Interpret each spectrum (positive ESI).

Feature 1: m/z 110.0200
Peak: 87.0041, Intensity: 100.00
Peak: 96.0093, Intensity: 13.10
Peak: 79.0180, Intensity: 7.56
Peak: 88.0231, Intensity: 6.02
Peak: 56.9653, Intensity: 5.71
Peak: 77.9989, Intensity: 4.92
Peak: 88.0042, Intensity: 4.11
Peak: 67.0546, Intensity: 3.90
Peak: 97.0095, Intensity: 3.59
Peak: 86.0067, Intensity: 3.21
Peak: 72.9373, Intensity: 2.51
Unknown. tR 0.4 min.

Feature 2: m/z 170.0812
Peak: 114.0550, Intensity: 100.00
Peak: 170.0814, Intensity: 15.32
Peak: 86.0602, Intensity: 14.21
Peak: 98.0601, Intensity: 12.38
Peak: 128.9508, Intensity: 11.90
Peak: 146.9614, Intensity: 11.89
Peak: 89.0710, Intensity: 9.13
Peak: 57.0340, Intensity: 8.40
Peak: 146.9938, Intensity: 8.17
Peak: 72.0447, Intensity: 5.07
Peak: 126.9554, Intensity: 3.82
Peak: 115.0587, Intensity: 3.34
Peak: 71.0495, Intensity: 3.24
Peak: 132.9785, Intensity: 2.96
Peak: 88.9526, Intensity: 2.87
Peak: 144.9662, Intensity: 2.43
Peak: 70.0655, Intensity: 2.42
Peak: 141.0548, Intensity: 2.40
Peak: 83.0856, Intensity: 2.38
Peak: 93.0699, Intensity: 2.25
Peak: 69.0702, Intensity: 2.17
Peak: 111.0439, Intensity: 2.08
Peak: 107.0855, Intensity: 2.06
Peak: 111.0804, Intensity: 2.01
Ion formula C8H12NO3+; adduct and structure open. tR 0.4 min.
Fragment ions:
- m/z 170.0814 precursor
- m/z 114.0550 C5H8NO2+
- m/z 98.0601 C5H8NO+
- m/z 86.0602 C4H8NO+
- m/z 72.0447 C3H6NO+
- m/z 57.0340 C3H5O+

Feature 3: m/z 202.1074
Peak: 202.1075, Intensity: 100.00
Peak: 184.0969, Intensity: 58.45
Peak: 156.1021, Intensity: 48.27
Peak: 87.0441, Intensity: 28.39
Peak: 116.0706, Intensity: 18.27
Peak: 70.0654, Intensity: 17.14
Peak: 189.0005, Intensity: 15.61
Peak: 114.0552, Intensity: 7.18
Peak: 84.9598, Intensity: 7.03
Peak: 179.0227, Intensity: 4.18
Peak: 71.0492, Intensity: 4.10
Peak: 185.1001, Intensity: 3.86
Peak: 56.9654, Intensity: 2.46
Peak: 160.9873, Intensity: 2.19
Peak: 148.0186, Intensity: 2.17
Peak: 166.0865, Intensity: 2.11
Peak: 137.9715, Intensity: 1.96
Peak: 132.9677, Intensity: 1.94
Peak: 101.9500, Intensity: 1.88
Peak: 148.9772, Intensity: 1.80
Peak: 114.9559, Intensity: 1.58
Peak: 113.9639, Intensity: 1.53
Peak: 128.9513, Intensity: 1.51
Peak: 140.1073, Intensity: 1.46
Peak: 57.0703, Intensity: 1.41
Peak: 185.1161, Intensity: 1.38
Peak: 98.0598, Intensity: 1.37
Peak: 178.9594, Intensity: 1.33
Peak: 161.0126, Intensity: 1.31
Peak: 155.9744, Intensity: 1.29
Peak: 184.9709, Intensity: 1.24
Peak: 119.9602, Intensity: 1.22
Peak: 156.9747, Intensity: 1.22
C9H16NO4+; most likely C9H15NO4 as [M+H]+. No structure assigned. tR 0.3 min.
Candidates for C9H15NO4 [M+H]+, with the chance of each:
- 1-(4-hydroxybutanoyl)pyrrolidine-2-carboxylic acid, O=C(O)C1CCCN1C(=O)CCCO 0.20
- 4-(pyrrolidine-2-carbonyloxy)butanoic acid, O=C(O)CCCOC(=O)C1CCCN1 0.13
- 1-(3-carboxypropyl)pyrrolidine-2-carboxylic acid, O=C(O)CCCN1CCCC1C(=O)O 0.09
- none of these 0.58
Fragment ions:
- m/z 202.1075 precursor
- m/z 184.0969 C9H14NO3+
- m/z 156.1021 C8H14NO2+
- m/z 116.0706 C5H10NO2+
- m/z 114.0552 C5H8NO2+
- m/z 87.0441 C4H7O2+
- m/z 71.0492 C4H7O+
- m/z 70.0654 C4H8N+

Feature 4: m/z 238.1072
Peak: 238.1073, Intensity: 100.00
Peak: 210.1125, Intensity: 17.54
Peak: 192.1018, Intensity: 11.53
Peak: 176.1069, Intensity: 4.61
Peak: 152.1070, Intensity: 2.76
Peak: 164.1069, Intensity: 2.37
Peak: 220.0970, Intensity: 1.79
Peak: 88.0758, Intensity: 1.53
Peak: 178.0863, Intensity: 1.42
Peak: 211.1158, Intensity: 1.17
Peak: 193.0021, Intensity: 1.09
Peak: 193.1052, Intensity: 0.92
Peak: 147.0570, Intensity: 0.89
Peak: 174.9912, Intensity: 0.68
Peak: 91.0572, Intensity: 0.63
C12H16NO4+; most likely C12H15NO4 as [M+H]+. No structure assigned. tR 0.4 min.
Fragment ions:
- m/z 238.1073 precursor
- m/z 220.0970 C12H14NO3+
- m/z 210.1125 C11H16NO3+
- m/z 192.1018 C11H14NO2+
- m/z 178.0863 C10H12NO2+
- m/z 176.1069 C11H14NO+
- m/z 164.1069 C10H14NO+
- m/z 152.1070 C9H14NO+
- m/z 88.0758 C4H10NO+

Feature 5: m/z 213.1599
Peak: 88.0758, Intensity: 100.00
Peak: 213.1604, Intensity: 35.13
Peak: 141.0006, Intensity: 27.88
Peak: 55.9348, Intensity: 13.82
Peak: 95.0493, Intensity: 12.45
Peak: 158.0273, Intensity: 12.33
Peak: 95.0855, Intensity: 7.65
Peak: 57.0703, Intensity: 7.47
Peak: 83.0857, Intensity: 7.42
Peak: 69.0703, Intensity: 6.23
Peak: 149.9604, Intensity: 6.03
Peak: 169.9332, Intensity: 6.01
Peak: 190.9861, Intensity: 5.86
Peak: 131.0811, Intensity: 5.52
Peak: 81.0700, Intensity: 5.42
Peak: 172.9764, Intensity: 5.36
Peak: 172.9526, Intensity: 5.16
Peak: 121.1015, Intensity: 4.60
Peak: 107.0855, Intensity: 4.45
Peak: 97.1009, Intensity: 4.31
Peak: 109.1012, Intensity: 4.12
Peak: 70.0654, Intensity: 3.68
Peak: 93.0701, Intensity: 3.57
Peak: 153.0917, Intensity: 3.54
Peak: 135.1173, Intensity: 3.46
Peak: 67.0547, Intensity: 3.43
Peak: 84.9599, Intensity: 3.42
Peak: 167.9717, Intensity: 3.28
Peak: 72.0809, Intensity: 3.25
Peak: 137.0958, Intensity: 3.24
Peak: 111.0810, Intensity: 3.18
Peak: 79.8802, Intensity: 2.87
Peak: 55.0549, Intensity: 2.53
C11H21N2O2+; most likely C11H20N2O2 as [M+H]+. No structure assigned. tR 0.1 min.
Candidates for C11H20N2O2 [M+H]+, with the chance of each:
- N-cyclohexylmorpholine-4-carboxamide, O=C(NC1CCCCC1)N1CCOCC1 0.23
- none of these 0.77
Fragment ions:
- m/z 213.1604 precursor
- m/z 131.0811 C5H11N2O2+
- m/z 121.1015 C9H13+
- m/z 109.1012 C8H13+
- m/z 107.0855 C8H11+
- m/z 97.1009 C7H13+
- m/z 95.0855 C7H11+
- m/z 95.0493 C6H7O+
- m/z 88.0758 C4H10NO+
- m/z 83.0857 C6H11+
- m/z 81.0700 C6H9+
- m/z 69.0703 C5H9+
- m/z 57.0703 C4H9+

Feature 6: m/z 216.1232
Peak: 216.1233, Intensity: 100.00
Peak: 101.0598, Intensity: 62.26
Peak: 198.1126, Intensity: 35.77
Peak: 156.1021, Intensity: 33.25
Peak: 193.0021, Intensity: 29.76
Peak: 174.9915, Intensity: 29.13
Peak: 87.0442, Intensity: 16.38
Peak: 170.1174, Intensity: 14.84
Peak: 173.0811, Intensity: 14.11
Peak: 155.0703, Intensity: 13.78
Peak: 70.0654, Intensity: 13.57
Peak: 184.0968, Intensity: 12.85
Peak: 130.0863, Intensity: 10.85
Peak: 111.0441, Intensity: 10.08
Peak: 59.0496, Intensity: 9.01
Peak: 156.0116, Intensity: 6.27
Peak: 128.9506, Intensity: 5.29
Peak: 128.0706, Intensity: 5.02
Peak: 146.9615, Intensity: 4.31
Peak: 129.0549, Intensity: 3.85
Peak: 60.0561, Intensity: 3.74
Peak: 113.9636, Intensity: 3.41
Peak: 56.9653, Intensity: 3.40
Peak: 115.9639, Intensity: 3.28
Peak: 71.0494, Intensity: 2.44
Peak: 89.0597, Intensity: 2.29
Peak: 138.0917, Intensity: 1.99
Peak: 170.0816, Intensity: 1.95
C10H18NO4+; most likely C10H17NO4 as [M+H]+. No structure assigned. tR 0.4 min.
Fragment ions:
- m/z 216.1233 precursor
- m/z 198.1126 C10H16NO3+
- m/z 184.0968 C9H14NO3+
- m/z 173.0811 C8H13O4+
- m/z 170.1174 C9H16NO2+
- m/z 156.1021 C8H14NO2+
- m/z 155.0703 C8H11O3+
- m/z 130.0863 C6H12NO2+
- m/z 129.0549 C6H9O3+
- m/z 128.0706 C6H10NO2+
- m/z 111.0441 C6H7O2+
- m/z 101.0598 C5H9O2+
- m/z 87.0442 C4H7O2+
- m/z 70.0654 C4H8N+
- m/z 59.0496 C3H7O+

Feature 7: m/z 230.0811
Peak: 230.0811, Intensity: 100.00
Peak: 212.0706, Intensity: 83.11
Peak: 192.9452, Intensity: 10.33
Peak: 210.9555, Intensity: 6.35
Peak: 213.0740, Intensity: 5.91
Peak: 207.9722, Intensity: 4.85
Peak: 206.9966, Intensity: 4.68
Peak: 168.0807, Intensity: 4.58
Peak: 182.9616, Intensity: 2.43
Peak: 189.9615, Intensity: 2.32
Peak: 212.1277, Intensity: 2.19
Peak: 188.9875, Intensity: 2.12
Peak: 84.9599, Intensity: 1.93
C13H12NO3+; most likely C13H11NO3 as [M+H]+. No structure assigned. tR 0.4 min.
Fragment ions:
- m/z 230.0811 precursor
- m/z 212.0706 C13H10NO2+
- m/z 168.0807 C12H10N+

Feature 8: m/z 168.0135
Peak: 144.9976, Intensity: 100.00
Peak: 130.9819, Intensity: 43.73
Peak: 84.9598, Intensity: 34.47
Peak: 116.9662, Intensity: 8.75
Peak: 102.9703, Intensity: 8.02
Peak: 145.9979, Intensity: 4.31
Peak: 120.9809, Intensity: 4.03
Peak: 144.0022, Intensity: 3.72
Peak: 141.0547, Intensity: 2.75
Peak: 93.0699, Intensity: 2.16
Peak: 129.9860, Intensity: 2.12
Unassigned. tR 0.3 min.

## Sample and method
Acquired on: Q Exactive
Sample metadata: method: C18 RP UHPLC positive, Q Exactive; run type: standard; material: standard mix
Dataset: Neurogerm Core buffer-stored samples.
Repository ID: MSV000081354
